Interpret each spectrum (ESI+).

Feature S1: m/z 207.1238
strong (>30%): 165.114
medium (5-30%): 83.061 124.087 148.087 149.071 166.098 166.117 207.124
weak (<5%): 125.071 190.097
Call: C10H15N4O+; most likely C10H14N4O as [M+H]+. No structure assigned. Retention 5.6 min.
Fragment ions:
207.124 = C10H15N4O+ precursor
166.098 = C8H12N3O+ (loss of C2H3N)
165.114 = C8H13N4+ (loss of C2H2O)
149.071 = C8H9N2O+ (loss of C2H6N2)
148.087 = C8H10N3+ (loss of C2H5NO)
124.087 = C6H10N3+ (loss of C4H5NO)
83.061 = C4H7N2+

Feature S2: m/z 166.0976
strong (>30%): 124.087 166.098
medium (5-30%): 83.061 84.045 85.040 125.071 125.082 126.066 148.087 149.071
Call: Composition C8H12N3O+; not identified further. Retention 5.8 min.
Fragment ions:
166.098 = C8H12N3O+ precursor
149.071 = C8H9N2O+ (loss of NH3)
148.087 = C8H10N3+ (loss of H2O)
126.066 = C5H8N3O+ (loss of C3H4)
125.071 = C6H9N2O+ (loss of C2H3N)
124.087 = C6H10N3+ (loss of C2H2O)
85.040 = C3H5N2O+ (loss of C5H7N)
84.045 = C4H6NO+ (loss of C4H6N2)
83.061 = C4H7N2+ (loss of C4H5NO)

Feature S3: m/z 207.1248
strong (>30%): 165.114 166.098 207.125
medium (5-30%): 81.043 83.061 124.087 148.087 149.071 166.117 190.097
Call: Composition C10H15N4O+; not identified further. Retention 7.1 min.
Fragment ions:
207.125 = C10H15N4O+ precursor
190.097 = C10H12N3O+ (loss of NH3)
166.098 = C8H12N3O+ (loss of C2H3N)
165.114 = C8H13N4+ (loss of C2H2O)
149.071 = C8H9N2O+ (loss of C2H6N2)
148.087 = C8H10N3+ (loss of C2H5NO)
124.087 = C6H10N3+ (loss of C4H5NO)
83.061 = C4H7N2+

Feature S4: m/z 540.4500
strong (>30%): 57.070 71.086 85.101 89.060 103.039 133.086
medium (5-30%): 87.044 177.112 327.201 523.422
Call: C28H62NO8+; most likely C28H58O8 as [M+NH4]+. No structure assigned. Class: Organooxygen compounds. Retention 4.7 min.
Structure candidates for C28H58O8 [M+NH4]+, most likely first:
CCCCCCCCCCCCCCOCCOCCOCCOCCOCCOCCOCCO (48%)
not listed (52%)
Fragment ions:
523.422 = C28H59O8+ (loss of NH3)
327.201 = C14H31O8+
103.039 = C4H7O3+
87.044 = C4H7O2+
85.101 = C6H13+
71.086 = C5H11+
57.070 = C4H9+

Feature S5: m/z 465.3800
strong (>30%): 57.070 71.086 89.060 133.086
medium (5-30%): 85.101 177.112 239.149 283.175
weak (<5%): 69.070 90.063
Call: C25H53O7+; most likely C25H52O7 as [M+H]+. No structure assigned. Class: Organooxygen compounds. Retention 4.7 min.
Structure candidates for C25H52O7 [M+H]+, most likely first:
CCCCCCCCCCCCCOCCOCCOCCOCCOCCOCCO (30%)
CC(C)CCCCCCCCCCOCCOCCOCCOCCOCCOCCO (12%)
not listed (58%)
Fragment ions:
283.175 = C12H27O7+
239.149 = C10H23O6+
85.101 = C6H13+
71.086 = C5H11+
69.070 = C5H9+
57.070 = C4H9+

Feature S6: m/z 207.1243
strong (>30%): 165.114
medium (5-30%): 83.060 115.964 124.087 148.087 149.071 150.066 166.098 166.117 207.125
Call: Composition C10H15N4O+; not identified further. Retention 6.5 min.
Fragment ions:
207.125 = C10H15N4O+ precursor
166.098 = C8H12N3O+ (loss of C2H3N)
165.114 = C8H13N4+ (loss of C2H2O)
150.066 = C7H8N3O+ (loss of C3H7N)
149.071 = C8H9N2O+ (loss of C2H6N2)
148.087 = C8H10N3+ (loss of C2H5NO)
124.087 = C6H10N3+ (loss of C4H5NO)
83.060 = C4H7N2+

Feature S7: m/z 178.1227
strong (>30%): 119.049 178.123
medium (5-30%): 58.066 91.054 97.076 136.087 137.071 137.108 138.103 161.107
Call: Composition C11H16NO+; not identified further. Retention 7.0 min.
Structure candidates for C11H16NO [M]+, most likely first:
(2-formylphenyl)methyl-trimethylazanium, C[N+](C)(C)Cc1ccccc1C=O (8%)
(3-formylphenyl)methyl-trimethylazanium, C[N+](C)(C)Cc1cccc(C=O)c1 (5%)
not listed (87%)
Fragment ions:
178.123 = C11H16NO+ precursor
119.049 = C8H7O+ (loss of C3H9N)
91.054 = C7H7+ (loss of C4H9NO)
58.066 = C3H8N+

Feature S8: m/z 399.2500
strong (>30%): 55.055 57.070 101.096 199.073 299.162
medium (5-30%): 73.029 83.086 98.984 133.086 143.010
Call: C18H39O7P, seen as [M+H]+; assigned to Tri(butoxyethyl)phosphate, CCCCOCCOP(=O)(OCCOCCCC)OCCOCCCC. Class: Organic phosphoric acids and derivatives. Retention 6.0 min.
Structure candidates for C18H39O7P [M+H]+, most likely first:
Tri(butoxyethyl)phosphate, CCCCOCCOP(=O)(OCCOCCCC)OCCOCCCC (97%)
not listed (3%)
Fragment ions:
299.162 = C12H28O6P+
199.073 = C6H16O5P+
143.010 = C2H8O5P+
133.086 = C6H13O3+
101.096 = C6H13O+
98.984 = H4O4P+
83.086 = C6H11+
73.029 = C3H5O2+
57.070 = C4H9+
55.055 = C4H7+

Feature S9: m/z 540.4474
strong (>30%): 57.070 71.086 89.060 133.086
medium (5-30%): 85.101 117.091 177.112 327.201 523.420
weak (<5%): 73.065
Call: C28H62NO8+; most likely C28H58O8 as [M+NH4]+. No structure assigned. Class: Organooxygen compounds. Retention 4.9 min.
Structure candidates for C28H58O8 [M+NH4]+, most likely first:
CCCCCCCCCCCCCCOCCOCCOCCOCCOCCOCCOCCO (48%)
not listed (52%)
Fragment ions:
523.420 = C28H59O8+ (loss of NH3)
327.201 = C14H31O8+
117.091 = C6H13O2+
85.101 = C6H13+
73.065 = C4H9O+
71.086 = C5H11+
57.070 = C4H9+

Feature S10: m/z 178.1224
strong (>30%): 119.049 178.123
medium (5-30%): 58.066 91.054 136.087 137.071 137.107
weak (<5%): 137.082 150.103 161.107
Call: Composition C11H16NO+; not identified further. Retention 6.8 min.
Structure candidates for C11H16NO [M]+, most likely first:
(2-formylphenyl)methyl-trimethylazanium, C[N+](C)(C)Cc1ccccc1C=O (8%)
(3-formylphenyl)methyl-trimethylazanium, C[N+](C)(C)Cc1cccc(C=O)c1 (5%)
not listed (87%)
Fragment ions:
178.123 = C11H16NO+ precursor
150.103 = C10H14O+•
119.049 = C8H7O+ (loss of C3H9N)
91.054 = C7H7+ (loss of C4H9NO)
58.066 = C3H8N+

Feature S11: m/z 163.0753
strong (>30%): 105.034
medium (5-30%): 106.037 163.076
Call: C10H11O2+; most likely C10H10O2 as [M+H]+. No structure assigned. Retention 4.9 min.
Structure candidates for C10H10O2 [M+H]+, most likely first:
Benzoylacetone, CC(=O)CC(=O)c1ccccc1 (30%)
Allyl benzoate, C=CCOC(=O)c1ccccc1 (22%)
1-(7-methoxycyclohepta-1,3,4,6-tetraen-1-yl)ethanone, COC1=CC=C=CC=C1C(C)=O (6%)
not listed (42%)
Fragment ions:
163.076 = C10H11O2+ precursor
105.034 = C7H5O+ (loss of C3H6O)

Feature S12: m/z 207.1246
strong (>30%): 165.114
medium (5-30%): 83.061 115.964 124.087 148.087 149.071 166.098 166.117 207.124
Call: C10H15N4O+; most likely C10H14N4O as [M+H]+. No structure assigned. Retention 5.8 min.
Fragment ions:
207.124 = C10H15N4O+ precursor
166.098 = C8H12N3O+ (loss of C2H3N)
165.114 = C8H13N4+ (loss of C2H2O)
149.071 = C8H9N2O+ (loss of C2H6N2)
148.087 = C8H10N3+ (loss of C2H5NO)
124.087 = C6H10N3+ (loss of C4H5NO)
83.061 = C4H7N2+

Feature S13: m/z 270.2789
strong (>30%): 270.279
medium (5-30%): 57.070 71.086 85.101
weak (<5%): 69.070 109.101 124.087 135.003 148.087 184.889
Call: Composition C17H36NO+; not identified further. Retention 5.3 min.
Fragment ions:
270.279 = C17H36NO+ precursor
109.101 = C8H13+
85.101 = C6H13+
71.086 = C5H11+
69.070 = C5H9+
57.070 = C4H9+

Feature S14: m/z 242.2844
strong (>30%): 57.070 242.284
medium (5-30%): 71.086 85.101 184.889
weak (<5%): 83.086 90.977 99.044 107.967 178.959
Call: Composition C16H36N+; not identified further. Class: Organonitrogen compounds. Retention 5.2 min.
Fragment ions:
242.284 = C16H36N+ precursor
85.101 = C6H13+
83.086 = C6H11+
71.086 = C5H11+
57.070 = C4H9+

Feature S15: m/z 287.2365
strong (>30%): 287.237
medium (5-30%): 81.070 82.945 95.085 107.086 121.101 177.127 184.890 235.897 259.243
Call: Composition C20H31O+; not identified further. Retention 5.3 min.
Structure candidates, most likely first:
Methandriol, CC12CCC(O)CC1=CCC1C2CCC2(C)C1CCC2(C)O as [M+H-H2O]+ (16%)
CC1(C)CCCC2(C)C1CCC1(C)c3cocc3CCC12 as [M+H]+ (6%)
C=C(C)C1CCC2(C)CC=C(C)CC(=O)C=C(C)CCC12 as [M+H]+ (3%)
not listed (75%)
Fragment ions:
287.237 = C20H31O+ precursor
259.243 = C19H31+ (loss of CO)
177.127 = C12H17O+
121.101 = C9H13+
107.086 = C8H11+
95.085 = C7H11+
81.070 = C6H9+

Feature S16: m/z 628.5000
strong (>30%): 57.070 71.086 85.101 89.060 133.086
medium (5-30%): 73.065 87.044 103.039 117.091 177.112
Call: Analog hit: Polidocanol | CCCCCCCCCCCCOCCOCCOCCOCCOCCOCCOCCOCCOCCO | [M+NH4]+ | delta +28.0313 | +C2H4. That gives C32H66O10 ([M+NH4]+). Likely change: C2H4 more (chain two carbons longer, or two methyls). Treat the relationship as a lead only. Retention 4.7 min.
Fragment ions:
177.112 = C8H17O4+
133.086 = C6H13O3+
117.091 = C6H13O2+
89.060 = C4H9O2+
87.044 = C4H7O2+
85.101 = C6H13+
73.065 = C4H9O+
71.086 = C5H11+
57.070 = C4H9+

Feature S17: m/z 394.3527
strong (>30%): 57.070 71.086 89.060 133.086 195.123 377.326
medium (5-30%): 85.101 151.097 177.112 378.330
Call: C21H48NO5+; most likely C21H44O5 as [M+NH4]+. No structure assigned. Class: Organooxygen compounds. Retention 4.8 min.
Structure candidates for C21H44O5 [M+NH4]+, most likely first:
2-[2-[2-(2-tridecoxyethoxy)ethoxy]ethoxy]ethanol, CCCCCCCCCCCCCOCCOCCOCCOCCO (30%)
2-[2-[2-[2-(11-methyldodecoxy)ethoxy]ethoxy]ethoxy]ethanol, CC(C)CCCCCCCCCCOCCOCCOCCOCCO (5%)
not listed (65%)
Fragment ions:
377.326 = C21H45O5+ (loss of NH3)
195.123 = C8H19O5+
151.097 = C6H15O4+
85.101 = C6H13+
71.086 = C5H11+
57.070 = C4H9+

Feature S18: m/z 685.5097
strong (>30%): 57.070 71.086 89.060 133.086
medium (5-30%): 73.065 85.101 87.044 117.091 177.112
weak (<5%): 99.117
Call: C35H73O12+; most likely C35H72O12 as [M+H]+. No structure assigned. Retention 4.7 min.
Structure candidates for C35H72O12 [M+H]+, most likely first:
CCCCCCCCCCCCCOCCOCCOCCOCCOCCOCCOCCOCCOCCOCCOCCO (30%)
CC(C)CCCCCCCCCCOCCOCCOCCOCCOCCOCCOCCOCCOCCOCCOCCO (9%)
CCCCCCC(C)CCCCCOCCOCCOCCOCCOCCOCCOCCOCCOCCOCCOCCO (in silico) (3%)
not listed (58%)
Fragment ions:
177.112 = C8H17O4+
133.086 = C6H13O3+
117.091 = C6H13O2+
99.117 = C7H15+
89.060 = C4H9O2+
87.044 = C4H7O2+
85.101 = C6H13+
73.065 = C4H9O+
71.086 = C5H11+
57.070 = C4H9+

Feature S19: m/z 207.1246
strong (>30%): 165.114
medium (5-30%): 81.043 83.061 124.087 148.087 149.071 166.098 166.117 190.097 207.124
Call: C10H15N4O+; most likely C10H14N4O as [M+H]+. No structure assigned. Retention 6.7 min.
Fragment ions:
207.124 = C10H15N4O+ precursor
190.097 = C10H12N3O+ (loss of NH3)
166.098 = C8H12N3O+ (loss of C2H3N)
165.114 = C8H13N4+ (loss of C2H2O)
149.071 = C8H9N2O+ (loss of C2H6N2)
148.087 = C8H10N3+ (loss of C2H5NO)
124.087 = C6H10N3+ (loss of C4H5NO)
83.061 = C4H7N2+

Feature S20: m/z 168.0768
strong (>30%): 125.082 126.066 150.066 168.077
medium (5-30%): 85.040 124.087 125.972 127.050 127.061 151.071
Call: C7H10N3O2+; most likely C7H9N3O2 as [M+H]+. No structure assigned. Retention 6.0 min.
Structure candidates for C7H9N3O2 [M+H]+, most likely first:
N-(6-methoxypyrimidin-4-yl)acetamide, COc1cc(NC(C)=O)ncn1 (6%)
CC(=O)c1c(N)nc(C)[nH]c1=O (in silico) (4%)
N-(2-methyl-6-oxo-1H-pyrimidin-4-yl)acetamide, CC(=O)Nc1cc(=O)[nH]c(C)n1 (in silico) (3%)
not listed (87%)
Fragment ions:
168.077 = C7H10N3O2+ precursor
150.066 = C7H8N3O+ (loss of H2O)
127.050 = C5H7N2O2+ (loss of C2H3N)
126.066 = C5H8N3O+ (loss of C2H2O)
124.087 = C6H10N3+ (loss of CO2)
85.040 = C3H5N2O+ (loss of C4H5NO)

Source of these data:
Source: Homo sapiens
MS platform: Q Exactive
Extract: ethanol-water (9:1)
Method: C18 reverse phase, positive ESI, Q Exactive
Time: day 5
Material: arm skin swab
Tags: SEED, untargeted metabolomics, fecal
